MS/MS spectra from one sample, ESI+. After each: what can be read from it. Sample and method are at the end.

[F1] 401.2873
> 20 % | 70.0654 [C4H8N+] / 72.0810 [C4H10N+] / 86.0964 [C5H12N+] / 288.2026 [C12H26N5O3+ (loss of C6H11NO)] / 401.2858 [C18H37N6O4+ (precursor)]
5–20 % | 84.0446 [C4H6NO+] / 84.0807 [C5H10N+] / 110.0709 [C5H8N3+] / 116.0706 [C5H10NO2+] / 120.0804 [C8H10N+] / 129.1018 [C6H13N2O+] / 175.1199 / 185.1644 / 213.1594
Interpretation: Level 3: C18H36N6O4 | [M+H]+ | leucylisoleucylarginine or isomer | CCC(C)C(NC(=O)C(N)CC(C)C)C(=O)NC(CCCN=C(N)N)C(=O)O Ambiguous: leucylleucylarginine (CC(C)CC(N)C(=O)NC(CC(C)C)C(=O)NC(CCCN=C(N)N)C(=O)O) fits too. Belongs to Organic Polymers > Polypeptides. Eluted at 146 s.

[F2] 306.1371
> 20 % | 71.0494 [C4H7O+] / 81.0699 [C6H9+] / 93.0698 [C7H9+] / 95.0854 [C7H11+] / 111.0803 [C7H11O+ (loss of C6H13NO4S)] / 126.0218 [C2H8NO3S+ (loss of C11H16O2)] / 135.1166 [C10H15+ (loss of C3H9NO5S)] / 137.1323 [C10H17+ (loss of C3H7NO5S)]
5–20 % | 70.0654 [C4H8N+] / 86.0964 [C5H12N+] / 153.1272 [C10H17O+ (loss of C3H7NO4S)] / 163.1115 [C11H15O+ (loss of C2H9NO4S)] / 181.1220 [C11H17O2+ (loss of C2H7NO3S)] / 306.1360 [C13H24NO5S+ (precursor)]
Interpretation: Ion C13H24NO5S+, likely [M+H]+ of C13H23NO5S; structure open. Eluted at 149 s.

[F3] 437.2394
> 20 % | 86.0964 [C5H12N+] / 120.0806 [C8H10N+] / 177.0867 [C6H13N2O4+] / 233.1647 [C14H21N2O+]
5–20 % | 60.0448 [C2H6NO+] / 70.0653 [C4H8N+] / 72.0809 [C4H10N+] / 158.0997 / 203.1210 / 261.1595 [C15H21N2O2+ (loss of C6H12N2O4)] / 437.2376 [C21H33N4O6+ (precursor)]
≤ 5 % | 84.0808 / 104.0527 / 129.1021 [C6H13N2O+]
Interpretation: Ion C21H33N4O6+, likely [M+H]+ of C21H32N4O6; structure open. Class: Polypeptides. Eluted at 149 s.
Structure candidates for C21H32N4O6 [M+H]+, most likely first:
  CC(C)CC(NC(=O)C(N)Cc1ccccc1)C(=O)NC(C)C(=O)NC(CO)C(=O)O (in silico): 0.13
  CCC(C)C(NC(=O)C(N)Cc1ccccc1)C(=O)NC(C)C(=O)NC(CO)C(=O)O (in silico): 0.04
  not listed: 0.83

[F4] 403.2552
> 20 % | 86.0964 [C5H12N+] / 143.1177 [C7H15N2O+]
5–20 % | 171.1126 [C8H15N2O2+] / 215.1389 [C10H19N2O3+ (loss of C8H16N2O3)] / 233.1494 [C10H21N2O4+ (loss of C8H14N2O2)]
≤ 5 % | 70.0654 / 72.0810 / 75.0554 [C2H7N2O+] / 120.0655 / 130.0496 / 239.1754 / 284.1966 / 385.2441
Interpretation: Ion C18H35N4O6+, likely [M+H]+ of C18H34N4O6; structure open. Class: Polypeptides. Eluted at 150 s.

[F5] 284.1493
> 20 % | 70.0654 [C4H8N+] / 72.0810 [C4H10N+] / 86.0964 [C5H12N+ (loss of C9H10O5)] / 98.0962 [C6H12N+ (loss of C8H10O5)] / 108.0807 [C7H10N+ (loss of C7H12O5)] / 110.0964 [C7H12N+ (loss of C7H10O5)] / 120.0807 [C8H10N+ (loss of C6H12O5)] / 136.0755 [C8H10NO+ (loss of C6H12O4)] / 143.1173 / 154.0861 [C8H12NO2+ (loss of C6H10O3)] / 157.1333 / 266.1379 [C14H20NO4+ (loss of H2O)]
5–20 % | 112.1117 [C7H14N+ (loss of C7H8O5)] / 185.1288
Interpretation: Best ion formula, uncertain: C14H22NO5+. Eluted at 158 s.

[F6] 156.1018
> 20 % | 57.0703 [C4H9+ (loss of C4H5NO2)] / 85.0648 [C5H9O+ (loss of C3H5NO)] / 110.0710
5–20 % | 55.0547 [C4H7+ (loss of C4H7NO2)] / 69.0701 [C5H9+ (loss of C3H5NO2)] / 83.0858 [C6H11+ (loss of C2H3NO2)] / 97.1011 [C7H13+ (loss of CHNO2)] / 128.1068 [C7H14NO+ (loss of CO)]
≤ 5 % | 71.0859 [C5H11+ (loss of C3H3NO2)] / 72.9374 / 84.0810 / 95.0599 / 113.9646 / 156.1014 [C8H14NO2+ (precursor)]
Interpretation: Ion formula C8H14NO2+; adduct and structure open. Eluted at 162 s.
Structure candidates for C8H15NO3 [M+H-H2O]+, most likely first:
  isovalerylalanine, CC(C)CC(=O)NC(C)C(=O)O: 0.14
  2-(pentanoylamino)propanoic acid, CCCCC(=O)NC(C)C(=O)O (in silico): 0.03
  not listed: 0.83

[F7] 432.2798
> 20 % | 70.0654 / 86.0964 / 89.0597 [C4H9O2+] / 120.0809 / 133.0857 [C6H13O3+]
5–20 % | 72.0810 / 84.0444 / 84.0808 / 110.0712 / 116.0704 / 129.1020 / 159.0909 / 177.1119 [C8H17O4+] / 415.2562
Interpretation: Ion formula C18H42NO10+; adduct and structure open. Class: Organooxygen compounds. Eluted at 163 s.

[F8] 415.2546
> 20 % | 70.0654 [C4H8N+] / 72.0810 [C4H10N+] / 86.0964 [C5H12N+] / 116.0705 [C5H10NO2+] / 159.1126 [C7H15N2O2+] / 187.1077 [C8H15N2O3+]
5–20 % | 84.0808 [C5H10N+] / 89.0596 [C4H9O2+] / 110.0711 [C5H8N3+] / 120.0807 [C8H10N+] / 129.1022 [C6H13N2O+] / 199.1439 [C10H19N2O2+] / 199.1799 [C11H23N2O+] / 229.1550 [C11H21N2O3+ (loss of C8H14N2O3)]
Interpretation: Ion C19H35N4O6+, likely [M+H]+ of C19H34N4O6; structure open. Eluted at 163 s.

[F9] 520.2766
> 20 % | 70.0654 [C4H8N+] / 120.0807 [C8H10N+] / 203.1024 [C8H15N2O4+]
5–20 % | 72.0810 [C4H10N+] / 143.1177 [C7H15N2O+] / 171.1127 [C8H15N2O2+] / 350.1708 [C17H24N3O5+ (loss of C8H14N2O2)]
≤ 5 % | 86.0964 / 129.1022 / 185.0914 / 217.1334 [C13H17N2O+] / 245.1284 [C14H17N2O2+] / 273.1592 / 318.1813
Interpretation: Ion C25H38N5O7+, likely [M+H]+ of C25H37N5O7; structure open. Class: Polypeptides. Eluted at 164 s.
Structure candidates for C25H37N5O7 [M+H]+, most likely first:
  CC(N)C(=O)NC(C(=O)NC(Cc1ccccc1)C(=O)N1CCCC1C(=O)NC(CO)C(=O)O)C(C)C (in silico): 0.14
  not listed: 0.86

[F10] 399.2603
> 20 % | 70.0654 [C4H8N+] / 72.0810 [C4H10N+] / 86.0964 [C5H12N+] / 116.0704 [C5H10NO2+] / 157.1333 [C8H17N2O+] / 185.1282 [C9H17N2O2+] / 215.1387 [C10H19N2O3+ (loss of C9H16N2O2)] / 284.1971 [C14H26N3O3+ (loss of C5H9NO2)]
5–20 % | 84.0808 [C5H10N+] / 110.0711 [C5H8N3+] / 120.0805 [C8H10N+] / 143.1176 [C7H15N2O+] / 171.1124 [C8H15N2O2+] / 239.1740
Interpretation: Ion C19H35N4O5+, likely [M+H]+ of C19H34N4O5; structure open. Eluted at 166 s.
Structure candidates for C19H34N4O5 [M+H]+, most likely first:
  CCC(C)C(N)C(=O)NC(C)C(=O)NC(C(=O)N1CCCC1C(=O)O)C(C)C: 0.05
  CC(C)CC(NC(=O)C(C)N)C(=O)NC(C(=O)N1CCCC1C(=O)O)C(C)C (in silico): 0.03
  CCC(C)C(NC(=O)C(C)N)C(=O)NC(C(=O)N1CCCC1C(=O)O)C(C)C (in silico): 0.03
  not listed: 0.89

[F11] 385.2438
> 20 % | 70.0654 [C4H8N+] / 86.0964 [C5H12N+] / 116.0705 [C5H10NO2+] / 129.1021 [C6H13N2O+]
5–20 % | 72.0810 [C4H10N+] / 84.0808 [C5H10N+] / 157.0970 [C7H13N2O2+] / 175.1187 [C6H15N4O2+] / 225.1581 / 229.1546 [C11H21N2O3+ (loss of C7H12N2O2)] / 270.1804 [C13H24N3O3+ (loss of C5H9NO2)]
≤ 5 % | 120.0807 [C8H10N+] / 140.0163 / 183.1492
Interpretation: Ion C18H33N4O5+, likely [M+H]+ of C18H32N4O5; structure open. Eluted at 167 s.

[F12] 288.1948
> 20 % | 212.1432 [C15H18N+ (loss of C3H8O2)] / 288.1957 [C18H26NO2+ (precursor)]
5–20 % | 120.0806 [C8H10N+ (loss of C10H16O2)] / 158.0963 [C11H12N+ (loss of C7H14O2)] / 270.1850 [C18H24NO+ (loss of H2O)]
≤ 5 % | 70.0654 [C4H8N+] / 86.0964 [C5H12N+] / 144.0803 [C10H10N+ (loss of C8H16O2)] / 160.1119 [C11H14N+ (loss of C7H12O2)] / 162.1277 [C11H16N+ (loss of C7H10O2)] / 172.1117 [C12H14N+ (loss of C6H12O2)] / 175.1189 / 198.1277 [C14H16N+ (loss of C4H10O2)] / 252.1741 [C18H22N+ (loss of 2 H2O)]
Interpretation: Ion formula C18H26NO2+; adduct and structure open. Eluted at 170 s.

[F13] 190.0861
> 20 % | 91.0542 [C7H7+ (loss of C4H5NO2)]
5–20 % | 148.0754 [C9H10NO+ (loss of C2H2O)] / 162.0910 [C10H12NO+ (loss of CO)]
≤ 5 % | 86.0965 / 105.0697 / 130.0651 [C9H8N+ (loss of C2H4O2)] / 134.0963 / 144.0442 [C9H6NO+ (loss of C2H6O)] / 144.0807 [C10H10N+ (loss of CH2O2)] / 161.0892 / 162.1278 / 169.1048 / 172.9918 / 190.0854 [C11H12NO2+ (precursor)]
Interpretation: Ion formula C11H12NO2+; adduct and structure open. Eluted at 171 s.

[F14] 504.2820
> 20 % | 70.0654 [C4H8N+] / 72.0809 [C4H10N+] / 84.0445 [C4H6NO+] / 86.0964 [C5H12N+] / 101.0708 [C4H9N2O+] / 116.0707 [C5H10NO2+] / 120.0807 [C8H10N+] / 129.1020 [C6H13N2O+] / 226.1185 [C10H16N3O3+] / 227.1029 [C10H15N2O4+] / 233.1648 [C14H21N2O+] / 261.1599 [C15H21N2O2+]
5–20 % | 84.0809 [C5H10N+] / 136.0759 [C8H10NO+]
Interpretation: Ion C25H38N5O6+, likely [M+H]+ of C25H37N5O6; structure open. Class: Carboxylic acids and derivatives. Eluted at 172 s.
Structure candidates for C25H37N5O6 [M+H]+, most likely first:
  CC(C)CC(NC(=O)C(N)Cc1ccccc1)C(=O)NC(CCC(N)=O)C(=O)N1CCCC1C(=O)O (in silico): 0.19
  not listed: 0.81

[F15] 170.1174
> 20 % | 71.0857 [C5H11+ (loss of C4H5NO2)] / 99.0803 [C6H11O+ (loss of C3H5NO)]
5–20 % | 81.0700 [C6H9+ (loss of C3H7NO2)] / 99.0439 [C5H7O2+ (loss of C4H9N)] / 142.1224 [C8H16NO+ (loss of CO)] / 170.1174 [C9H16NO2+ (precursor)]
≤ 5 % | 69.0702 / 86.0965 / 98.0966 / 100.0393 / 114.1278 [C7H16N+ (loss of C2O2)] / 115.0541 / 124.0869 / 142.0651
Interpretation: Ion formula C9H16NO2+; adduct and structure open. Eluted at 173 s.

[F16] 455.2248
> 20 % | 358.1734 [C17H25N3NaO4+ (loss of C5H7NO)] / 455.2260 [C22H32N4NaO5+ (precursor)]
5–20 % | 70.0654 [C4H8N+] / 86.0964 [C5H12N+] / 188.0679 [C9H11NNaO2+] / 211.1051 [C8H16N2NaO3+] / 312.1680 [C16H23N3NaO2+ (loss of C6H9NO3)]
≤ 5 % | 72.0810 [C4H10N+] / 120.0806 [C8H10N+] / 138.0525 [C5H9NNaO2+] / 150.0524 [C6H9NNaO2+] / 165.0997 [C7H14N2NaO+] / 167.0927 [C7H11N4O+] / 340.1634 [C17H23N3NaO3+ (loss of C5H9NO2)]
Interpretation: Ion C22H32N4NaO5+, likely [M+Na]+ of C22H32N4O5; structure open. Eluted at 175 s.

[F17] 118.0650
> 20 % | 118.0650 [C8H8N+ (precursor)]
5–20 % | 91.0542 [C7H7+ (loss of HCN)]
≤ 5 % | 58.0655 / 59.0734 / 72.0810
Interpretation: Ion formula C8H8N+; adduct and structure open. Class: Indoles and derivatives. Eluted at 182 s.

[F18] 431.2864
> 20 % | 70.0654 [C4H8N+] / 72.0810 [C4H10N+] / 86.0965 [C5H12N+] / 185.1647 [C10H21N2O+] / 219.1337 [C9H19N2O4+]
5–20 % | 84.0809 [C5H10N+] / 102.0550 [C4H8NO2+] / 110.0712 [C5H8N3+] / 120.0806 [C8H10N+] / 129.1022 [C6H13N2O+] / 132.1015 [C6H14NO2+] / 173.1285 [C8H17N2O2+] / 201.1236 [C9H17N2O3+] / 213.1592 [C11H21N2O2+]
Interpretation: Ion C20H39N4O6+, likely [M+H]+ of C20H38N4O6; structure open. Class: Polypeptides. Eluted at 183 s.

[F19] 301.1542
> 20 % | 86.0964 [C5H12N+] / 130.0651 [C9H8N+ (loss of C8H13NO3)] / 144.0806 [C10H10N+ (loss of C7H11NO3)] / 170.0598 [C11H8NO+ (loss of C6H13NO2)] / 301.1544 [C17H21N2O3+ (precursor)]
5–20 % | 70.0655 [C4H8N+] / 74.0239 [C2H4NO2+] / 130.0860 [C6H12NO2+ (loss of C11H9NO)]
≤ 5 % | 72.0811 / 112.0757 / 120.0807 [C8H10N+ (loss of C9H11NO3)] / 160.0757 [C10H10NO+ (loss of C7H11NO2)] / 259.1436 / 273.1588 [C16H21N2O2+ (loss of CO)]
Interpretation: Ion formula C17H21N2O3+; adduct and structure open. Eluted at 184 s.

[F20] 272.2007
> 20 % | 272.2005 [C18H26NO+ (precursor)]
5–20 % | 158.0962 [C11H12N+ (loss of C7H14O)] / 160.1118 [C11H14N+ (loss of C7H12O)] / 172.1118 [C12H14N+ (loss of C6H12O)] / 188.1430 [C13H18N+ (loss of C5H8O)] / 212.1430 [C15H18N+ (loss of C3H8O)] / 214.1586 [C15H20N+ (loss of C3H6O)] / 254.1900 [C18H24N+ (loss of H2O)]
≤ 5 % | 184.1118 [C13H14N+ (loss of C5H12O)] / 185.1196 [C13H15N+•] / 186.1274 [C13H16N+ (loss of C5H10O)] / 198.1273 [C14H16N+ (loss of C4H10O)] / 215.1665 [C15H21N+•] / 230.1538 [C15H20NO+ (loss of C3H6)]
Interpretation: Ion C18H26NO+, likely [M+H]+ of C18H25NO; structure open. Eluted at 191 s.

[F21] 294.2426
> 20 % | 276.2319 [C18H30NO+ (loss of H2O)] / 294.2424 [C18H32NO2+ (precursor)]
5–20 % | 98.0963 [C6H12N+ (loss of C12H20O2)] / 109.1011 [C8H13+ (loss of C10H19NO2)] / 138.1275 [C9H16N+ (loss of C9H16O2)]
≤ 5 % | 81.0700 / 85.0649 / 107.0854 / 112.1119 / 128.0175 / 150.1276 / 151.1115 / 248.2009 / 277.2155
Interpretation: Ion formula C18H32NO2+; adduct and structure open. Eluted at 191 s.

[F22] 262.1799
> 20 % | 152.1069 [C9H14NO+ (loss of C7H10O)] / 262.1801 [C16H24NO2+ (precursor)]
5–20 % | 244.1693 [C16H22NO+ (loss of H2O)]
≤ 5 % | 70.0654 / 91.0542 / 105.0697 / 107.0853 / 117.0698 / 120.0805 / 122.0966 / 131.0849 / 134.0963 [C9H12N+ (loss of C7H12O2)] / 135.0802 / 244.2059
Interpretation: Ion formula C16H24NO2+; adduct and structure open. Eluted at 193 s.

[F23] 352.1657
> 20 % | 130.0650 [C9H8N+ indolylmethyl (quinolinium)] / 132.0807 [C9H10N+ (piece *Cc1c[nH]c2ccccc12)] / 144.0806 [C10H10N+] / 159.0916 [C10H11N2+ tryptophan immonium] / 170.0599 [C11H8NO+ (loss of C9H14N2O2)] / 335.1387 [C20H19N2O3+ (loss of NH3)]
5–20 % | 70.0654 / 86.0963 / 89.0595 / 120.0807 [C8H10N+ phenylalanine immonium] / 146.0597 [C9H8NO+]
≤ 5 % | 72.0810 / 133.0856 / 140.0816
Interpretation: Neutral formula C20H21N3O3 ([M+H]+); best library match Trp-Phe, SMILES NC(Cc1c[nH]c2ccccc12)C(=O)NC(Cc1ccccc1)C(=O)O. Belongs to Carboxylic acids and derivatives. Eluted at 196 s.

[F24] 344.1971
> 20 % | 70.0654 [C4H8N+] / 85.0285 [C4H5O2+] / 86.0966 [C5H12N+] / 123.0437 [C7H7O2+] / 147.1164 [C11H15+ (loss of C8H11N3O3)] / 158.0965 [C11H12N+ (loss of C8H14N2O3)]
5–20 % | 81.0699 [C6H9+] / 98.0965 [C6H12N+] / 120.0807 [C8H10N+] / 123.1167 [C9H15+] / 141.1021 [C7H13N2O+] / 165.1274 [C11H17O+ (loss of C8H9N3O2)] / 169.1332 [C9H17N2O+ (loss of C10H9NO2)] / 170.0962 [C12H12N+ (loss of C7H14N2O3)]
Interpretation: Ion C19H26N3O3+; neutral C19H25N3O3, RDBE 9; structure open. Eluted at 202 s.

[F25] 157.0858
> 20 % | 55.0547 [C4H7+ (loss of C4H6O3)] / 83.0856 [C6H11+ (loss of C2H2O3)] / 111.0804 [C7H11O+ (loss of CH2O2)]
5–20 % | 157.0862 [C8H13O3+ (precursor)]
≤ 5 % | 69.0338 / 72.0811 / 73.0843 / 93.0698 / 97.0285 / 139.0752 [C8H11O2+ (loss of H2O)]
Interpretation: Ion formula C8H13O3+; adduct and structure open. Eluted at 203 s.

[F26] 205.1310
> 20 % | 178.1202 [C9H17NNaO+ (loss of HCN)] / 205.1312 [C10H18N2NaO+ (precursor)]
5–20 % | 188.0707
≤ 5 % | 72.0810 [C4H10N+ (loss of C6H8NNaO)] / 84.0445 / 105.0695 / 120.0808 / 127.0583 / 131.0853 / 139.0580 / 145.1013 / 146.0604 / 159.1166 / 196.1301
Interpretation: Ion formula C10H18N2NaO+; adduct and structure open. Eluted at 205 s.

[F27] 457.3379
> 20 % | 86.0965 [C5H12N+] / 185.1648 [C10H21N2O+] / 213.1597 [C11H21N2O2+] / 245.1859 [C12H25N2O3+]
5–20 % | 70.0654 [C4H8N+] / 72.0810 [C4H10N+] / 107.0492 [C7H7O+] / 140.0163 / 167.0926 [C7H11N4O+] / 187.0753 [C12H11O2+] / 199.1804 [C11H23N2O+] / 441.2110
≤ 5 % | 188.0782 / 204.1022 [C12H14NO2+]
Interpretation: Ion C23H45N4O5+, likely [M+H]+ of C23H44N4O5; structure open. Eluted at 207 s.

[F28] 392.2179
> 20 % | 86.0965 [C5H12N+] / 109.0760 [C6H9N2+] / 120.0807 [C8H10N+] / 170.0924 [C7H12N3O2+] / 233.1649 [C14H21N2O+ (loss of C6H9NO4)] / 374.2072 [C20H28N3O4+ (loss of H2O)] / 392.2180 [C20H30N3O5+ (precursor)]
5–20 % | 70.0655 [C4H8N+] / 112.1120 [C7H14N+] / 122.0712 [C6H8N3+] / 126.1025 [C6H12N3+] / 153.0659 [C7H9N2O2+] / 196.0716 [C8H10N3O3+ (loss of C12H20O2)] / 261.1602 [C15H21N2O2+ (loss of C5H9NO3)]
Interpretation: Ion C20H30N3O5+, likely [M+H]+ of C20H29N3O5; structure open. Eluted at 209 s.

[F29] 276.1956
> 20 % | 112.0757 [C6H10NO+ (loss of C11H16O)] / 276.1967 [C17H26NO2+ (precursor)]
5–20 % | 81.0700 [C6H9+ (loss of C11H17NO2)] / 93.0698 [C7H9+ (loss of C10H17NO2)] / 95.0855 [C7H11+ (loss of C10H15NO2)] / 97.0648 [C6H9O+ (loss of C11H17NO)] / 105.0699 [C8H9+ (loss of C9H17NO2)] / 107.0855 [C8H11+ (loss of C9H15NO2)] / 108.0807 [C7H10N+ (loss of C10H16O2)] / 119.0854 [C9H11+ (loss of C8H15NO2)] / 150.1276 [C10H16N+ (loss of C7H10O2)] / 160.1121 [C11H14N+ (loss of C6H12O2)] / 178.1226 [C11H16NO+ (loss of C6H10O)] / 258.2216
Interpretation: Ion formula C17H26NO2+; adduct and structure open. Eluted at 211 s.

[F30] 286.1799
> 20 % | 177.0909 [C11H13O2+ (loss of C7H11N)] / 215.1668 [C15H21N+•] / 286.1801 [C18H24NO2+ (precursor)]
5–20 % | 70.0654 [C4H8N+] / 96.0807 [C6H10N+ (loss of C12H14O2)] / 200.1431 [C14H18N+ (loss of C4H6O2)] / 214.1586 [C15H20N+ (loss of C3H4O2)] / 268.1691 [C18H22NO+ (loss of H2O)]
≤ 5 % | 110.0964 [C7H12N+ (loss of C11H12O2)] / 146.0962 [C10H12N+ (loss of C8H12O2)] / 186.1273 [C13H16N+ (loss of C5H8O2)] / 203.1064 [C13H15O2+ (loss of C5H9N)] / 240.1382 [C16H18NO+ (loss of C2H6O)] / 269.1536 [C18H21O2+ (loss of NH3)]
Interpretation: Ion formula C18H24NO2+; adduct and structure open. Eluted at 213 s.

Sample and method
Source given for the study: environmental samples
MS platform: Q Exactive
This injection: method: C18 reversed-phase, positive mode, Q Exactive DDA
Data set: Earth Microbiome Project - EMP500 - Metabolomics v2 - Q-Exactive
